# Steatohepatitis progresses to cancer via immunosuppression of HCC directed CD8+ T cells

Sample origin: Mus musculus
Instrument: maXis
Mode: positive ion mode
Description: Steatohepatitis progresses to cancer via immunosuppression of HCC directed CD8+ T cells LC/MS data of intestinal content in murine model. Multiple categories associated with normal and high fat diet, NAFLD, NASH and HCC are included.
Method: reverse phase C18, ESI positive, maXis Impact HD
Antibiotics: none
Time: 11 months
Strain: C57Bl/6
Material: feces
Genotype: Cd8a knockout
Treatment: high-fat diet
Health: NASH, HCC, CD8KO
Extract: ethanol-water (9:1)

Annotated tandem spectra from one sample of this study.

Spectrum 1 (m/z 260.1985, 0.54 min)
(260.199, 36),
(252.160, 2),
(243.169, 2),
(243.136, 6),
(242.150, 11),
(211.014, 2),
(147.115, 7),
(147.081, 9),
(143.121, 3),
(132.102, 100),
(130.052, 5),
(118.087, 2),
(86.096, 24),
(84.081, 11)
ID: C12H26N3O3+; most likely C12H25N3O3 as [M+H]+. No structure assigned. Likely class: Carboxylic acids and derivatives.
Annotated peaks: 260.199 C12H26N3O3+ precursor; 132.102 C6H14NO2+; 130.052 C5H8NO3+; 86.096 C5H12N+; 84.081 C5H10N+

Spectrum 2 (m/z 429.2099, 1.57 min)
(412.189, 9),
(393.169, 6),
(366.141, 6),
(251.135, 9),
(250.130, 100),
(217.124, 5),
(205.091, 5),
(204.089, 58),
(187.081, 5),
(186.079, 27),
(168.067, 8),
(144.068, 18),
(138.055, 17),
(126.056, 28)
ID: C16H33N2O11+; most likely C16H29NO11 as [M+NH4]+. No structure assigned.
Candidates for C16H29NO11 [M+NH4]+, with the chance of each: CCOC1OC(CO)C(O)C(OC2OC(CO)C(O)C(O)C2O)C1NC(C)=O (in silico) 0.19; other 0.81
Annotated peaks: 366.141 C14H24NO10+ (C2H9NO lost); 250.130 C10H20NO6+; 217.124 C14H17O2+; 204.089 C8H14NO5+; 186.079 C8H12NO4+; 168.067 C8H10NO3+; 138.055 C7H8NO2+; 126.056 C6H8NO2+

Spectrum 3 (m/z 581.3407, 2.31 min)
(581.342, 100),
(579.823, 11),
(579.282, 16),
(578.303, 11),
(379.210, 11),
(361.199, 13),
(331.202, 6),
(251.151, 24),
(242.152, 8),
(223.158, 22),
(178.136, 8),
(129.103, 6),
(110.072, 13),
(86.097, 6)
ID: C26H45N8O7+; most likely C26H44N8O7 as [M+H]+. No structure assigned.
Annotated peaks: 581.342 C26H45N8O7+ precursor; 242.152 C11H20N3O3+; 223.158 C11H19N4O+; 129.103 C6H13N2O+; 110.072 C5H8N3+; 86.097 C5H12N+

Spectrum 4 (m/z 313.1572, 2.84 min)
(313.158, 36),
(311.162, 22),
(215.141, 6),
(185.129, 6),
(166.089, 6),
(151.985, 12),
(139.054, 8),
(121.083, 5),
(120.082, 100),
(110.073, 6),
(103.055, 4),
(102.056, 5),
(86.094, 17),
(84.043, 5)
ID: C18H21N2O3+; most likely C18H20N2O3 as [M+H]+. No structure assigned. Likely class: Carboxylic acids and derivatives.
Candidates for C18H20N2O3 [M+H]+, with the chance of each: Phe-Phe, NC(Cc1ccccc1)C(=O)NC(Cc1ccccc1)C(=O)O 0.35; other 0.65
Annotated peaks: 313.158 C18H21N2O3+ precursor; 139.054 C11H7+; 120.082 C8H10N+; 102.056 C4H8NO2+

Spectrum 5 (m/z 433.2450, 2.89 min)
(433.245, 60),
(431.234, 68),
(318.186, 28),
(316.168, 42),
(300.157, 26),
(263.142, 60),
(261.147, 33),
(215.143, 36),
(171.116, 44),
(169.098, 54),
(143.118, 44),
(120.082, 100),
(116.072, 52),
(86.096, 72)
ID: C22H33N4O5+; most likely C22H32N4O5 as [M+H]+. No structure assigned.
Annotated peaks: 433.245 C22H33N4O5+ precursor; 316.168 C17H22N3O3+; 300.157 C13H22N3O5+; 263.142 C14H19N2O3+; 261.147 C11H21N2O5+; 169.098 C8H13N2O2+; 143.118 C7H15N2O+; 120.082 C8H10N+; 116.072 C5H10NO2+; 86.096 C5H12N+

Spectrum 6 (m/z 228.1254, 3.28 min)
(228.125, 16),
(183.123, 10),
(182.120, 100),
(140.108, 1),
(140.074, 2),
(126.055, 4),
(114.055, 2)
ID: C11H18NO4+; most likely C11H17NO4 as [M+H]+. No structure assigned.
Candidates for C11H17NO4 [M+H]+, with the chance of each: 2-(2,6-dioxopiperidin-1-yl)-4-methylpentanoic acid, CC(C)CC(C(=O)O)N1C(=O)CCCC1=O 0.15; 2-(2,6-dioxopiperidin-1-yl)-3-methylpentanoic acid, CCC(C)C(C(=O)O)N1C(=O)CCCC1=O 0.14; 2-(2,6-dioxopiperidin-1-yl)hexanoic acid, CCCCC(C(=O)O)N1C(=O)CCCC1=O 0.08; other 0.63
Annotated peaks: 228.125 C11H18NO4+ precursor; 182.120 C10H16NO2+ (CH2O2 lost); 126.055 C6H8NO2+

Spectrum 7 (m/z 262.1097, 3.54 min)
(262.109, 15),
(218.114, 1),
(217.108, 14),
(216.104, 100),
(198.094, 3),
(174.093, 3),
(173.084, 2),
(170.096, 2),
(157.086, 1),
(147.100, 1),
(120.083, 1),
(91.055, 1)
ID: C14H16NO4+; most likely C14H15NO4 as [M+H]+. No structure assigned.
Annotated peaks: 262.109 C14H16NO4+ precursor; 216.104 C13H14NO2+ (CH2O2 lost)

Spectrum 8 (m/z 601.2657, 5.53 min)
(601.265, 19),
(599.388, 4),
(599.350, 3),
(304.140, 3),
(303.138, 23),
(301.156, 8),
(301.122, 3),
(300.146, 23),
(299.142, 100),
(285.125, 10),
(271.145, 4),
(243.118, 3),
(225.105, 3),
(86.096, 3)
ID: C33H37N4O7+; most likely C33H36N4O7 as [M+H]+. No structure assigned.
Annotated peaks: 601.265 C33H37N4O7+ precursor; 301.156 C17H21N2O3+; 299.142 C17H19N2O3+; 285.125 C16H17N2O3+; 271.145 C16H19N2O2+

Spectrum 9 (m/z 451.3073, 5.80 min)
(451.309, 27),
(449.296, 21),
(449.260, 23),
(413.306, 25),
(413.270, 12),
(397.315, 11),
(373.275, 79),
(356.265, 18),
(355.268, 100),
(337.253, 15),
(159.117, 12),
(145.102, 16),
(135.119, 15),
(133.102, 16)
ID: Ion formula C26H43O6+; adduct and structure open. Likely class: Steroids and steroid derivatives.
Annotated peaks: 451.309 C26H43O6+ precursor; 373.275 C24H37O3+ (C2H6O3 lost); 355.268 C24H35O2+ (C2H8O4 lost); 337.253 C24H33O+; 159.117 C12H15+; 145.102 C11H13+; 133.102 C10H13+

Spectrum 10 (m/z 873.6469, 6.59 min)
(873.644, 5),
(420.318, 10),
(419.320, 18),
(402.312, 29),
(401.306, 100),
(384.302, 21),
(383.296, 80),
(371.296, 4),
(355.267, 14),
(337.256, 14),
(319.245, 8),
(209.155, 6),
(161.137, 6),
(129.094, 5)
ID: Ion formula C52H89O10+; adduct and structure open.
Candidates for C26H44O5 [2M+H]+, with the chance of each: CCOC(=O)CCC(C)C1CCC2C3C(O)C(O)C4CC(O)CCC4(C)C3CCC12C 0.30; other 0.70
Annotated peaks: 873.644 C52H89O10+ precursor; 419.320 C26H43O4+; 401.306 C26H41O3+; 383.296 C26H39O2+; 371.296 C25H39O2+; 355.267 C24H35O2+; 337.256 C24H33O+; 319.245 C24H31+; 209.155 C13H21O2+

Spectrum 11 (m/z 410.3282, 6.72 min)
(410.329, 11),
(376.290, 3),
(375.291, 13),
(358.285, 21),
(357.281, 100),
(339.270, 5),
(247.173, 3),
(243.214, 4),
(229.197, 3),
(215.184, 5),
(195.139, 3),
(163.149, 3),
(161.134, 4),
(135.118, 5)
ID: ChenoDeoxyCholic acid, CC(CCC(=O)O)C1CCC2C3C(O)CC4CC(O)CCC4(C)C3CCC12C or a close isomer (C24H40O4, [M+NH4]+).
Candidates for C24H40O4 [M+NH4]+, with the chance of each: Deoxycholic acid, CC(CCC(=O)O)C1CCC2C3CCC4CC(O)CCC4(C)C3CC(O)C12C 0.30; ChenoDeoxyCholic acid, CC(CCC(=O)O)C1CCC2C3C(O)CC4CC(O)CCC4(C)C3CCC12C 0.11; Hyodeoxycholic acid, CC(CCC(=O)O)C1CCC2C3CC(O)C4CC(O)CCC4(C)C3CCC12C 0.09; 11beta,12beta-Dihydroxy-5beta-cholan-24-oic Acid, CC(CCC(=O)O)C1CCC2C3CCC4CCCCC4(C)C3C(O)C(O)C12C 0.05; CC(CCC(=O)O)C1CCC2C3CCC4CC(O)CCC4(C)C3C(O)CC12C 0.05; other 0.40
Annotated peaks: 410.329 C24H44NO4+ precursor; 375.291 C24H39O3+ (H2O + NH3 lost); 357.281 C24H37O2+ (2 H2O + NH3 lost); 339.270 C24H35O+ (H9NO3 lost); 135.118 C10H15+

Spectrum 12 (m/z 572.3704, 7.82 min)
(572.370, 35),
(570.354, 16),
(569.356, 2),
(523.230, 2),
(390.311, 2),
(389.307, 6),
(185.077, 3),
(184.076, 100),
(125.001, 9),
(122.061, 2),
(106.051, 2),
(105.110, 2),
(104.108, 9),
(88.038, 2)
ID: [M+H]+ of LPC 22:4, C30H54NO7P.
Annotated peaks: 572.370 C30H55NO7P+ precursor; 389.307 C25H41O3+; 125.001 C2H6O4P+; 104.108 C5H14NO+

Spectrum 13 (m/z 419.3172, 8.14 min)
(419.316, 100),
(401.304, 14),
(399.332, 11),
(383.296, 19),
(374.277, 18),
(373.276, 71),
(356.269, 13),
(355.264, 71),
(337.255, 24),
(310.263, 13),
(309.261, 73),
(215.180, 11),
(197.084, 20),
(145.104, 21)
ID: Level 3: related to the [M+H]+ ion of a known compound, CC(CCC(=O)OCCCCC(O)CO)C1CCC2C3CCC4CC(O)CCC4(C)C3CC(=O)C12C, with -C4H8O2 (-88.0524 Da). So [M+H]+ of C26H42O4. Treat the relationship as a lead only.
Annotated peaks: 419.316 C26H43O4+ precursor; 373.276 C24H37O3+ (C2H6O lost); 355.264 C24H35O2+ (C2H8O2 lost); 337.255 C24H33O+ (C2H10O3 lost); 309.261 C23H33+; 215.180 C16H23+

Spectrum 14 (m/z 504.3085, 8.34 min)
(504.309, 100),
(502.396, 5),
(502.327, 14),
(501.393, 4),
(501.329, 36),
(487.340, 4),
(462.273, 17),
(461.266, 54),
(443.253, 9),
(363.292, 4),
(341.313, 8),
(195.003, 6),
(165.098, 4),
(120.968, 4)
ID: Ion formula C23H48NNaO7P+; adduct and structure open.
Annotated peaks: 504.309 C23H48NNaO7P+ precursor; 461.266 C21H43NaO7P+ (C2H5N lost); 443.253 C21H41NaO6P+ (C2H7NO lost); 195.003 C3H9NaO6P+; 120.968 C2H2O4P+

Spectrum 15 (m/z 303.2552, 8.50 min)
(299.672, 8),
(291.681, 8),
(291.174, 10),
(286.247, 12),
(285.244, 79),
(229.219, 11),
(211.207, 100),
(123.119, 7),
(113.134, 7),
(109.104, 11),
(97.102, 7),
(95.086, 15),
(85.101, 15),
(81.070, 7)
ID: C17H34O4, [M+H]+: MG 14:0 or an isomer (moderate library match). Branching and the place of the chain on the backbone are not determined.
Annotated peaks: 285.244 C17H33O3+ (H2O lost); 229.219 C14H29O2+ (C3H6O2 lost); 211.207 C14H27O+ (C3H8O3 lost); 123.119 C9H15+; 113.134 C8H17+; 97.102 C7H13+; 95.086 C7H11+; 85.101 C6H13+; 81.070 C6H9+

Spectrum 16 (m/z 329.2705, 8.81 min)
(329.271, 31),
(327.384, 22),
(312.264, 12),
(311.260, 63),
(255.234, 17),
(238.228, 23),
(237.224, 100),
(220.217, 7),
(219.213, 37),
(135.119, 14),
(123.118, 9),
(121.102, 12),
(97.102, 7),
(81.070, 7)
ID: Ion formula C19H37O4+; adduct and structure open.
Annotated peaks: 329.271 C19H37O4+ precursor; 311.260 C19H35O3+ (H2O lost); 255.234 C16H31O2+ (C3H6O2 lost); 237.224 C16H29O+ (C3H8O3 lost); 219.213 C16H27+; 135.119 C10H15+; 123.118 C9H15+; 121.102 C9H13+; 97.102 C7H13+; 81.070 C6H9+

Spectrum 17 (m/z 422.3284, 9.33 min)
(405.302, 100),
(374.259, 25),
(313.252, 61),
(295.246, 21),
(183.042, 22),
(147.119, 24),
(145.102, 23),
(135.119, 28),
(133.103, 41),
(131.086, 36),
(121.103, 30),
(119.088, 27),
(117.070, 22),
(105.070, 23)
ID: Ion formula C25H44NO4+; adduct and structure open.
Annotated peaks: 405.302 C25H41O4+ (NH3 lost); 313.252 C22H33O+; 295.246 C22H31+; 147.119 C11H15+; 145.102 C11H13+; 133.103 C10H13+; 131.086 C10H11+; 121.103 C9H13+; 119.088 C9H11+; 117.070 C9H9+; 105.070 C8H9+

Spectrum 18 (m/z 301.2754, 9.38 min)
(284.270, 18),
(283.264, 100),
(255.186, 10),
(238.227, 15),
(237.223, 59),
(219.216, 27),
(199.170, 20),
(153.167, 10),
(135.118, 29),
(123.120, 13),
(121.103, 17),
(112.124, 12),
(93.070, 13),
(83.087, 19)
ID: Ion formula C18H37O3+; adduct and structure open.
Annotated peaks: 283.264 C18H35O2+ (H2O lost); 237.223 C16H29O+ (C2H8O2 lost); 199.170 C12H23O2+; 135.118 C10H15+; 121.103 C9H13+; 93.070 C7H9+; 83.087 C6H11+

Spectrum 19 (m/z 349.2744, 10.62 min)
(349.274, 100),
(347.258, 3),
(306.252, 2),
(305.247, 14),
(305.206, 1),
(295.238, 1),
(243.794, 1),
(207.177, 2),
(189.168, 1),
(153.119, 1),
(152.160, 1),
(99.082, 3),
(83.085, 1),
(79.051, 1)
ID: C20H38NaO3+; most likely C20H38O3 as [M+Na]+. No structure assigned. This ion alone may not settle the call.
Annotated peaks: 349.274 C20H38NaO3+ precursor; 207.177 C14H23O+; 99.082 C6H11O+; 83.085 C6H11+

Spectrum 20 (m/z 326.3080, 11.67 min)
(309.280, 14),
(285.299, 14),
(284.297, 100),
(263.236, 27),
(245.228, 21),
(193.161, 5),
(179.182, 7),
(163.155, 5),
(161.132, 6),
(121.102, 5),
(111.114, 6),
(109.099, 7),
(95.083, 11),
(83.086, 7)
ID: Ion formula C20H40NO2+; adduct and structure open.
Annotated peaks: 309.280 C20H37O2+ (NH3 lost); 284.297 C18H38NO+ (C2H2O lost); 245.228 C18H29+ (C2H11NO2 lost); 179.182 C13H23+; 121.102 C9H13+; 83.086 C6H11+

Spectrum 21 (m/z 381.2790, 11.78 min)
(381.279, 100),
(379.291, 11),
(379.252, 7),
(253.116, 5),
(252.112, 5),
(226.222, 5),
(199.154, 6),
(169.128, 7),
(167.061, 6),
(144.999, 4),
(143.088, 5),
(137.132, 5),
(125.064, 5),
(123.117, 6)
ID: Unassigned.

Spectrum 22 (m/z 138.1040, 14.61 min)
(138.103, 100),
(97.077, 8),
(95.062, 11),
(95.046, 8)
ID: Ion formula C7H12N3+; adduct and structure open.
Annotated peaks: 138.103 C7H12N3+ precursor; 97.077 C5H9N2+ (C2H3N lost); 95.062 C5H7N2+ (C2H5N lost)
